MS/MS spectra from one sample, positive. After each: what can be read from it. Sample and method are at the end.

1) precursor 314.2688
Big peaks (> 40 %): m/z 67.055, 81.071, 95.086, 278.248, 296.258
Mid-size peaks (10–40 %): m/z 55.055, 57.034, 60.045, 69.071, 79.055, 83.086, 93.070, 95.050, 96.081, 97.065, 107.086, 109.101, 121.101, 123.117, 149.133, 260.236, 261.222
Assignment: C18H36NO3+; most likely C18H35NO3 as [M+H]+. No structure assigned. Confidence 0.93. Energy setting: 27.5.
Peaks: 55.055 C4H7+; 57.034 C3H5O+; 60.045 C2H6NO+; 67.055 C5H7+; 69.071 C5H9+; 79.055 C6H7+; 81.071 C6H9+; 83.086 C6H11+; 93.070 C7H9+; 95.050 C6H7O+; 95.086 C7H11+; 96.081 C6H10N+; 97.065 C6H9O+; 107.086 C8H11+; 109.101 C8H13+; 121.101 C9H13+; 123.117 C9H15+; 149.133 C11H17+; 261.222 C18H29O+ (2 H2O + NH3 lost); 278.248 C18H32NO+ (2 H2O lost); 296.258 C18H34NO2+ (H2O lost)

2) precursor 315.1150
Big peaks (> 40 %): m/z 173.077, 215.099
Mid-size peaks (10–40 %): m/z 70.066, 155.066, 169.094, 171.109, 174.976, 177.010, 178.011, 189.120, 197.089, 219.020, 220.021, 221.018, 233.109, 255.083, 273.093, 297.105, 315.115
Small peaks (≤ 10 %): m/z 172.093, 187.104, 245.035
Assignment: No annotation. Energy setting: 27.5.

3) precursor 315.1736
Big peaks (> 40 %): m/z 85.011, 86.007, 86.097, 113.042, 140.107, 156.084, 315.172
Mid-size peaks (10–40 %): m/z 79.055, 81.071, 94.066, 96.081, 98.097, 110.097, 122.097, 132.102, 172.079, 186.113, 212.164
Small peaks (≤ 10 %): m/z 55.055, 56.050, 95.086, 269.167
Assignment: Unassigned. Energy setting: 27.5.

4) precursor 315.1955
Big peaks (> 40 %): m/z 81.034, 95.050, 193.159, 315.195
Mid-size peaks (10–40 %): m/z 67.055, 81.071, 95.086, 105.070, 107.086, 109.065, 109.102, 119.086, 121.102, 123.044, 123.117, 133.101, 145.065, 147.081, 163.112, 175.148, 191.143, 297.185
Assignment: The ion is C20H27O3+. Confidence 1.00. Energy setting: 27.5.
Peaks: 67.055 C5H7+; 81.034 C5H5O+; 81.071 C6H9+; 95.050 C6H7O+; 95.086 C7H11+; 105.070 C8H9+; 107.086 C8H11+; 109.065 C7H9O+; 109.102 C8H13+; 119.086 C9H11+; 121.102 C9H13+; 123.044 C7H7O2+; 123.117 C9H15+; 133.101 C10H13+; 145.065 C10H9O+; 147.081 C10H11O+; 163.112 C11H15O+; 175.148 C13H19+; 191.143 C13H19O+; 193.159 C13H21O+; 297.185 C20H25O2+ (H2O lost); 315.195 C20H27O3+ precursor

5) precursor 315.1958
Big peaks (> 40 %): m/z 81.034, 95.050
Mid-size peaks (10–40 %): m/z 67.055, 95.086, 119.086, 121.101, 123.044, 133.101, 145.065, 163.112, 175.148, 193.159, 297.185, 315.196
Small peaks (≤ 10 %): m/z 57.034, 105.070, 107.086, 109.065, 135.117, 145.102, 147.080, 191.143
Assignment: The ion is C20H27O3+. Confidence 1.00. Energy setting: 27.5.
Peaks: 57.034 C3H5O+; 67.055 C5H7+; 81.034 C5H5O+; 95.050 C6H7O+; 95.086 C7H11+; 105.070 C8H9+; 107.086 C8H11+; 109.065 C7H9O+; 119.086 C9H11+; 121.101 C9H13+; 123.044 C7H7O2+; 133.101 C10H13+; 135.117 C10H15+; 145.065 C10H9O+; 145.102 C11H13+; 147.080 C10H11O+; 163.112 C11H15O+; 175.148 C13H19+; 191.143 C13H19O+; 193.159 C13H21O+; 297.185 C20H25O2+ (H2O lost); 315.196 C20H27O3+ precursor

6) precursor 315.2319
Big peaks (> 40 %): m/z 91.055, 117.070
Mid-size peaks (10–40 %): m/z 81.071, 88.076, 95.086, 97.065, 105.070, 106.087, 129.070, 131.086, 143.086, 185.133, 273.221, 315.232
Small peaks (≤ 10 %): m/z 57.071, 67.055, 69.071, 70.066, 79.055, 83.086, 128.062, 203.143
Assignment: The ion is C21H31O2+. Confidence 0.99. Energy setting: 27.5.
Peaks: 57.071 C4H9+; 67.055 C5H7+; 69.071 C5H9+; 79.055 C6H7+; 81.071 C6H9+; 83.086 C6H11+; 91.055 C7H7+; 95.086 C7H11+; 97.065 C6H9O+; 105.070 C8H9+; 117.070 C9H9+; 129.070 C10H9+; 131.086 C10H11+; 143.086 C11H11+; 185.133 C14H17+; 203.143 C14H19O+; 273.221 C19H29O+ (C2H2O lost); 315.232 C21H31O2+ precursor

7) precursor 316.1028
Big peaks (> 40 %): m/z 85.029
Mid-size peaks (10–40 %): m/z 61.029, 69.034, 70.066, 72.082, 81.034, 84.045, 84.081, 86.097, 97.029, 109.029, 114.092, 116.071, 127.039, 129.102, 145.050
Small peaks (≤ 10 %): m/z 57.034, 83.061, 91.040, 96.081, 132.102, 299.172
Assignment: C13H18NO8+; most likely C13H17NO8 as [M+H]+. No structure assigned. Confidence 0.90. Energy setting: 27.5.
Peaks: 57.034 C3H5O+; 61.029 C2H5O2+; 69.034 C4H5O+; 70.066 C4H8N+; 72.082 C4H10N+; 81.034 C5H5O+; 84.045 C4H6NO+; 84.081 C5H10N+; 85.029 C4H5O2+; 86.097 C5H12N+; 91.040 C3H7O3+; 96.081 C6H10N+; 97.029 C5H5O2+; 109.029 C6H5O2+; 114.092 C6H12NO+; 116.071 C5H10NO2+; 127.039 C6H7O3+; 132.102 C6H14NO2+; 145.050 C6H9O4+
Candidates for C13H17NO8 [M+H]+, with the chance of each: NC(=O)c1cc(O)ccc1OC1OC(CO)C(O)C(O)C1O (in silico): 0.05; Cc1ccc(OC2OC(CO)C(O)C(O)C2O)c([N+](=O)[O-])c1: 0.05; NC(=O)c1cc(OC2OC(CO)C(O)C(O)C2O)ccc1O: 0.04; not listed: 0.86

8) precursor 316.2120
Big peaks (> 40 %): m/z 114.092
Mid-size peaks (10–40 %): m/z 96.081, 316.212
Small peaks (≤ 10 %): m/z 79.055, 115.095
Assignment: C16H30NO5+; most likely C16H29NO5 as [M+H]+. No structure assigned. Confidence 0.87. Energy setting: 27.5.
Peaks: 96.081 C6H10N+; 114.092 C6H12NO+; 316.212 C16H30NO5+ precursor
Candidates for C16H29NO5 [M+H]+, with the chance of each: O=C(O)CCCCCCCCC(=O)NCCCCCC(=O)O (in silico): 0.19; not listed: 0.81

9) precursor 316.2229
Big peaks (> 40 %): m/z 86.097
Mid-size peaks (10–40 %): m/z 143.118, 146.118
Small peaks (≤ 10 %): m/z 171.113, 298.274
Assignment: C15H30N3O4+; most likely C15H29N3O4 as [M+H]+. No structure assigned. Confidence 0.99. Energy setting: 27.5.
Peaks: 86.097 C5H12N+; 143.118 C7H15N2O+; 146.118 C7H16NO2+; 171.113 C8H15N2O2+

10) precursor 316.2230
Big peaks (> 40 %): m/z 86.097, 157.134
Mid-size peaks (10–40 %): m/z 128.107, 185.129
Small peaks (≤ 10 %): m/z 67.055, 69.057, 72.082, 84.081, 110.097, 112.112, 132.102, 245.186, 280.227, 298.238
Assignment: C15H30N3O4+; most likely C15H29N3O4 as [M+H]+. No structure assigned. Confidence 0.97. Energy setting: 27.5.
Peaks: 86.097 C5H12N+; 110.097 C7H12N+; 112.112 C7H14N+; 128.107 C7H14NO+; 132.102 C6H14NO2+; 157.134 C8H17N2O+; 185.129 C9H17N2O2+
Candidates for C15H29N3O4 [M+H]+, with the chance of each: Ala-Ile-Ile, CCC(C)C(NC(=O)C(NC(=O)C(C)N)C(C)CC)C(=O)O: 0.08; Ala-Ile-Leu, CCC(C)C(NC(=O)C(C)N)C(=O)NC(CC(C)C)C(=O)O: 0.06; Ala-Leu-Ile, CCC(C)C(NC(=O)C(CC(C)C)NC(=O)C(C)N)C(=O)O: 0.05; Ala-Leu-Leu, CC(C)CC(NC(=O)C(CC(C)C)NC(=O)C(C)N)C(=O)O: 0.03; not listed: 0.78

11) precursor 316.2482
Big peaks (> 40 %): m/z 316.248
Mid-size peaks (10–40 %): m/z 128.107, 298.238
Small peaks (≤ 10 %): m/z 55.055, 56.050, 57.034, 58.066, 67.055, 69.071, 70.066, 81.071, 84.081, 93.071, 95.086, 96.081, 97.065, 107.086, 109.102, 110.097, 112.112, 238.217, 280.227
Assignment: The ion is C17H34NO4+. Confidence 0.99. Energy setting: 27.5.
Peaks: 55.055 C4H7+; 56.050 C3H6N+; 58.066 C3H8N+; 67.055 C5H7+; 69.071 C5H9+; 70.066 C4H8N+; 81.071 C6H9+; 84.081 C5H10N+; 93.071 C7H9+; 95.086 C7H11+; 96.081 C6H10N+; 97.065 C6H9O+; 109.102 C8H13+; 110.097 C7H12N+; 112.112 C7H14N+; 128.107 C7H14NO+; 238.217 C15H28NO+ (C2H6O3 lost); 280.227 C17H30NO2+ (2 H2O lost); 298.238 C17H32NO3+ (H2O lost); 316.248 C17H34NO4+ precursor

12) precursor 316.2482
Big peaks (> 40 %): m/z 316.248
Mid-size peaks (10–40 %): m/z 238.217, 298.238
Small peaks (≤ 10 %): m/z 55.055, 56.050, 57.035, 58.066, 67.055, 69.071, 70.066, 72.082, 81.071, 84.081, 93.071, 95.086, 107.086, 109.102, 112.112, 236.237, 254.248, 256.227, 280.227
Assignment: The ion is C17H34NO4+. Confidence 1.00. Energy setting: 27.5.
Peaks: 55.055 C4H7+; 56.050 C3H6N+; 57.035 C3H5O+; 58.066 C3H8N+; 67.055 C5H7+; 69.071 C5H9+; 70.066 C4H8N+; 72.082 C4H10N+; 81.071 C6H9+; 84.081 C5H10N+; 93.071 C7H9+; 95.086 C7H11+; 107.086 C8H11+; 109.102 C8H13+; 112.112 C7H14N+; 236.237 C16H30N+ (CH4O4 lost); 238.217 C15H28NO+ (C2H6O3 lost); 254.248 C16H32NO+ (CH2O3 lost); 256.227 C15H30NO2+ (C2H4O2 lost); 280.227 C17H30NO2+ (2 H2O lost); 298.238 C17H32NO3+ (H2O lost); 316.248 C17H34NO4+ precursor

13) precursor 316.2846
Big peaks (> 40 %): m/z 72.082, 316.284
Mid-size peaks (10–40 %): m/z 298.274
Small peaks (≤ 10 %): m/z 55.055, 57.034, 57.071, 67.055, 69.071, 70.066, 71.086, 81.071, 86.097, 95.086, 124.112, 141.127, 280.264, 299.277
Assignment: The ion is C18H38NO3+. Confidence 0.97. Energy setting: 27.5.
Peaks: 57.071 C4H9+; 71.086 C5H11+; 72.082 C4H10N+; 81.071 C6H9+; 95.086 C7H11+; 298.274 C18H36NO2+ (H2O lost); 316.284 C18H38NO3+ precursor

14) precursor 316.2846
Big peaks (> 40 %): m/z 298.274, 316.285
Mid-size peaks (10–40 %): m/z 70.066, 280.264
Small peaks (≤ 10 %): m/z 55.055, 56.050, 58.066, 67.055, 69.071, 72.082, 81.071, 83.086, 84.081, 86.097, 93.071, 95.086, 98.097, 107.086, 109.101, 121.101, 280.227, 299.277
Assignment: C18H38NO3+; most likely C18H37NO3 as [M+H]+. No structure assigned. Confidence 0.91. Energy setting: 27.5.
Peaks: 55.055 C4H7+; 58.066 C3H8N+; 67.055 C5H7+; 69.071 C5H9+; 70.066 C4H8N+; 81.071 C6H9+; 93.071 C7H9+; 95.086 C7H11+; 109.101 C8H13+; 280.264 C18H34NO+ (2 H2O lost); 298.274 C18H36NO2+ (H2O lost); 316.285 C18H38NO3+ precursor

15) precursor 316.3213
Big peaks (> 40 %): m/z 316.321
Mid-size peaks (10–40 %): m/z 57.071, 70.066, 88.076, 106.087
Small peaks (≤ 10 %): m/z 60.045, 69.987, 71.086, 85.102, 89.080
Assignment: The ion is C19H42NO2+. Confidence 1.00. Energy setting: 27.5.
Peaks: 57.071 C4H9+; 71.086 C5H11+; 85.102 C6H13+; 316.321 C19H42NO2+ precursor

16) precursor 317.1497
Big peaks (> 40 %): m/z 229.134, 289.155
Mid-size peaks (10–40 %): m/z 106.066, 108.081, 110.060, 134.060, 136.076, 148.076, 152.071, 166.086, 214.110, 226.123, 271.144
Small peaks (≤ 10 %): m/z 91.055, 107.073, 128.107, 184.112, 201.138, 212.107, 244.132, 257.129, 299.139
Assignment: C17H21N2O4+; most likely C17H20N2O4 as [M+H]+. No structure assigned. Confidence 0.83. Energy setting: 27.5.
Peaks: 91.055 C7H7+; 106.066 C7H8N+; 108.081 C7H10N+; 110.060 C6H8NO+; 128.107 C7H14NO+; 134.060 C8H8NO+; 136.076 C8H10NO+; 148.076 C9H10NO+; 152.071 C8H10NO2+; 166.086 C9H12NO2+; 184.112 C13H14N+; 201.138 C13H17N2+; 212.107 C14H14NO+; 214.110 C13H14N2O+•; 226.123 C15H16NO+ (C2H5NO3 lost); 229.134 C14H17N2O+ (C3H4O3 lost); 257.129 C15H17N2O2+ (C2H4O2 lost); 271.144 C16H19N2O2+ (CH2O2 lost); 289.155 C16H21N2O3+ (CO lost); 299.139 C17H19N2O3+ (H2O lost)

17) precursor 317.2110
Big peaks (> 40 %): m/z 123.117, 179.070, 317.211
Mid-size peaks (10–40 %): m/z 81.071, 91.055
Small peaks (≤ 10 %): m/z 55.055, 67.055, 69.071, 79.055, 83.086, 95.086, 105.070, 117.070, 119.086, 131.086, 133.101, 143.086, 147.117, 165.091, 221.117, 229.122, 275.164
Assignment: C20H29O3+; most likely C20H28O3 as [M+H]+. No structure assigned. Confidence 0.91. Energy setting: 27.5.
Peaks: 55.055 C4H7+; 67.055 C5H7+; 69.071 C5H9+; 79.055 C6H7+; 81.071 C6H9+; 83.086 C6H11+; 91.055 C7H7+; 95.086 C7H11+; 105.070 C8H9+; 117.070 C9H9+; 119.086 C9H11+; 123.117 C9H15+; 131.086 C10H11+; 133.101 C10H13+; 143.086 C11H11+; 147.117 C11H15+; 165.091 C10H13O2+; 179.070 C10H11O3+; 221.117 C13H17O3+ (C7H12 lost); 229.122 C15H17O2+ (C5H12O lost); 275.164 C17H23O3+ (C3H6 lost); 317.211 C20H29O3+ precursor
Candidates for C20H28O3 [M+H]+, with the chance of each: 11-Hydroxysugiol, CC(C)c1cc2c(c(O)c1O)C1(C)CCCC(C)(C)C1CC2=O: 0.08; CC(C)c1cc2c(cc1O)C1(C)CCCC(C)(C)C1CC(=O)O2: 0.06; not listed: 0.86

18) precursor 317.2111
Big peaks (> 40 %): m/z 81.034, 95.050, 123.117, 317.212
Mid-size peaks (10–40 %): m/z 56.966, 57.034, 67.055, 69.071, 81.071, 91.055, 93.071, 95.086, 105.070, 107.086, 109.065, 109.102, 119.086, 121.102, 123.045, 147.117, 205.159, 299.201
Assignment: C20H29O3+; most likely C20H28O3 as [M+H]+. No structure assigned. Confidence 0.93. Energy setting: 27.5.
Peaks: 57.034 C3H5O+; 67.055 C5H7+; 69.071 C5H9+; 81.034 C5H5O+; 81.071 C6H9+; 91.055 C7H7+; 93.071 C7H9+; 95.050 C6H7O+; 95.086 C7H11+; 105.070 C8H9+; 107.086 C8H11+; 109.065 C7H9O+; 109.102 C8H13+; 119.086 C9H11+; 121.102 C9H13+; 123.045 C7H7O2+; 123.117 C9H15+; 147.117 C11H15+; 205.159 C14H21O+; 299.201 C20H27O2+ (H2O lost); 317.212 C20H29O3+ precursor

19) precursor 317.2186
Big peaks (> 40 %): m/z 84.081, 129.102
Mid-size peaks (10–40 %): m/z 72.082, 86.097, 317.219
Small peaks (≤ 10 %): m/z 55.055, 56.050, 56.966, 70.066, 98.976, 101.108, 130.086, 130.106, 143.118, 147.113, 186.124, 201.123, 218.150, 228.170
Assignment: C14H29N4O4+; most likely C14H28N4O4 as [M+H]+. No structure assigned. Class: Polypeptides. Confidence 0.98. Energy setting: 27.5.
Peaks: 72.082 C4H10N+; 84.081 C5H10N+; 86.097 C5H12N+; 129.102 C6H13N2O+; 186.124 C8H16N3O2+; 218.150 C9H20N3O3+ (C5H9NO lost); 228.170 C11H22N3O2+ (C3H7NO2 lost); 317.219 C14H29N4O4+ precursor

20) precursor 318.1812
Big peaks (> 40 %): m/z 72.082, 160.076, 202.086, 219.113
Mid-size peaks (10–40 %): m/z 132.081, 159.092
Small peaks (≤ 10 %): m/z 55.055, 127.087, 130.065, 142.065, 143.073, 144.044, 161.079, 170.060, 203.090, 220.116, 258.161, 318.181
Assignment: Level 3: related to the [M+H]+ ion of Val-trp, CC(C)C(N)C(=O)NC(Cc1c[nH]c2ccccc12)C(=O)O, with +CH2 (+14.0157 Da). Ion C17H24N3O3+, neutral C17H23N3O3. Most simply one more CH2 (methylated form or homolog), position undetermined. The scaffold is a hypothesis. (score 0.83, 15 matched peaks). Energy setting: 27.5.
Peaks: 55.055 C4H7+; 72.082 C4H10N+; 127.087 C6H11N2O+; 130.065 C9H8N+; 132.081 C9H10N+; 159.092 C10H11N2+; 160.076 C10H10NO+; 170.060 C11H8NO+; 202.086 C12H12NO2+; 219.113 C12H15N2O2+ (C5H9NO lost); 258.161 C15H20N3O+ (C2H4O2 lost); 318.181 C17H24N3O3+ precursor

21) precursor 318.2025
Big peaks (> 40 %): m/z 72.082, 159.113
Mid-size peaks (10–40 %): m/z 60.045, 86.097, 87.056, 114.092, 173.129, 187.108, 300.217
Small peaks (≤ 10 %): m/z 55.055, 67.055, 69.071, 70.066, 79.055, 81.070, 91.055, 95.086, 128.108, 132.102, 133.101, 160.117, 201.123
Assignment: C14H28N3O5+; most likely C14H27N3O5 as [M+H]+. No structure assigned. Class: Carboxylic acids and derivatives. Confidence 0.96. Energy setting: 27.5.
Peaks: 60.045 C2H6NO+; 72.082 C4H10N+; 86.097 C5H12N+; 87.056 C3H7N2O+; 114.092 C6H12NO+; 132.102 C6H14NO2+; 159.113 C7H15N2O2+; 173.129 C8H17N2O2+; 187.108 C8H15N2O3+; 201.123 C9H17N2O3+
Candidates for C14H27N3O5 [M+H]+, with the chance of each: Ser-Val-Leu, CC(C)CC(NC(=O)C(NC(=O)C(N)CO)C(C)C)C(=O)O: 0.12; Ser-Leu-Val, CC(C)CC(NC(=O)C(N)CO)C(=O)NC(C(=O)O)C(C)C: 0.06; Ser-Val-Ile, CCC(C)C(NC(=O)C(NC(=O)C(N)CO)C(C)C)C(=O)O: 0.04; not listed: 0.78

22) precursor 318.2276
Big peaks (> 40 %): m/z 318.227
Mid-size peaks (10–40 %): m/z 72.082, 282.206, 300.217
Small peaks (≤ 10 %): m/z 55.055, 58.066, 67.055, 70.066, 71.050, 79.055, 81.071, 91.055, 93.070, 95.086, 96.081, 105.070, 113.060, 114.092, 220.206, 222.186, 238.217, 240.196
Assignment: C16H32NO5+; most likely C16H31NO5 as [M+H]+. No structure assigned. Confidence 0.97. Energy setting: 27.5.
Peaks: 55.055 C4H7+; 58.066 C3H8N+; 67.055 C5H7+; 70.066 C4H8N+; 71.050 C4H7O+; 72.082 C4H10N+; 79.055 C6H7+; 81.071 C6H9+; 91.055 C7H7+; 93.070 C7H9+; 95.086 C7H11+; 96.081 C6H10N+; 105.070 C8H9+; 113.060 C6H9O2+; 114.092 C6H12NO+; 220.206 C15H26N+ (CH6O5 lost); 222.186 C14H24NO+ (C2H8O4 lost); 238.217 C15H28NO+ (CH4O4 lost); 240.196 C14H26NO2+ (C2H6O3 lost); 282.206 C16H28NO3+ (2 H2O lost); 300.217 C16H30NO4+ (H2O lost); 318.227 C16H32NO5+ precursor
Candidates for C16H31NO5 [M+H]+, with the chance of each: CC1NC(CCC(O)CCCCC(O)CC(=O)O)CCC1O (in silico): 0.12; CC1NC(CC(O)CCCCCC(O)CC(=O)O)CCC1O (in silico): 0.03; not listed: 0.85

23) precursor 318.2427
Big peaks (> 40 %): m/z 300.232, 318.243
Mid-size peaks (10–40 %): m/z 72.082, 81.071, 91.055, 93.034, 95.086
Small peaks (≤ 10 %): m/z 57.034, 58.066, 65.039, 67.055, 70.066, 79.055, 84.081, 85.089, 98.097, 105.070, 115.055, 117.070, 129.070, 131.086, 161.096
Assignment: C20H32NO2+; most likely C20H31NO2 as [M+H]+. No structure assigned. Confidence 0.92. Energy setting: 27.5.
Peaks: 57.034 C3H5O+; 58.066 C3H8N+; 65.039 C5H5+; 67.055 C5H7+; 70.066 C4H8N+; 72.082 C4H10N+; 79.055 C6H7+; 81.071 C6H9+; 84.081 C5H10N+; 91.055 C7H7+; 93.034 C6H5O+; 95.086 C7H11+; 98.097 C6H12N+; 105.070 C8H9+; 115.055 C9H7+; 117.070 C9H9+; 129.070 C10H9+; 131.086 C10H11+; 161.096 C11H13O+; 300.232 C20H30NO+ (H2O lost); 318.243 C20H32NO2+ precursor
Candidates for C20H31NO2 [M+H]+, with the chance of each: Himgaline, CC1CCC2C3CC4CC2(O)C2(CC(O)C5CCCCC5C42)N13: 0.08; CC1CCC2C3CC4CC2(O)C2CC(O)C5CCCCC5C42N13: 0.03; not listed: 0.89

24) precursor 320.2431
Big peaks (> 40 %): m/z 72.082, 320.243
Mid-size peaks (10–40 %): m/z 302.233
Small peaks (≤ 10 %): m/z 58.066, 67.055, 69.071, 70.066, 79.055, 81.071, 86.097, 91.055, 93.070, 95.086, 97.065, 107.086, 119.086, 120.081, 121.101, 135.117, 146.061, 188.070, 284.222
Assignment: C16H34NO5+; most likely C16H33NO5 as [M+H]+. No structure assigned. Confidence 0.95. Energy setting: 27.5.
Peaks: 67.055 C5H7+; 70.066 C4H8N+; 72.082 C4H10N+; 79.055 C6H7+; 81.071 C6H9+; 86.097 C5H12N+; 93.070 C7H9+; 95.086 C7H11+; 121.101 C9H13+; 135.117 C10H15+; 284.222 C16H30NO3+ (2 H2O lost); 302.233 C16H32NO4+ (H2O lost); 320.243 C16H34NO5+ precursor

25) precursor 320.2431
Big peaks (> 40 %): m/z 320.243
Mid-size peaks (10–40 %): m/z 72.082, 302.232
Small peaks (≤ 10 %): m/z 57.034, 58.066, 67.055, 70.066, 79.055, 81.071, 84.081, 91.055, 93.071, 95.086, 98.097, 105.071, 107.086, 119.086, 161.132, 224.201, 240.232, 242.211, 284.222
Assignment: C16H34NO5+; most likely C16H33NO5 as [M+H]+. No structure assigned. Confidence 0.92. Energy setting: 27.5.
Peaks: 57.034 C3H5O+; 58.066 C3H8N+; 67.055 C5H7+; 70.066 C4H8N+; 72.082 C4H10N+; 79.055 C6H7+; 81.071 C6H9+; 84.081 C5H10N+; 91.055 C7H7+; 93.071 C7H9+; 95.086 C7H11+; 98.097 C6H12N+; 105.071 C8H9+; 107.086 C8H11+; 119.086 C9H11+; 161.132 C12H17+; 224.201 C14H26NO+ (C2H8O4 lost); 240.232 C15H30NO+ (CH4O4 lost); 242.211 C14H28NO2+ (C2H6O3 lost); 284.222 C16H30NO3+ (2 H2O lost); 302.232 C16H32NO4+ (H2O lost); 320.243 C16H34NO5+ precursor
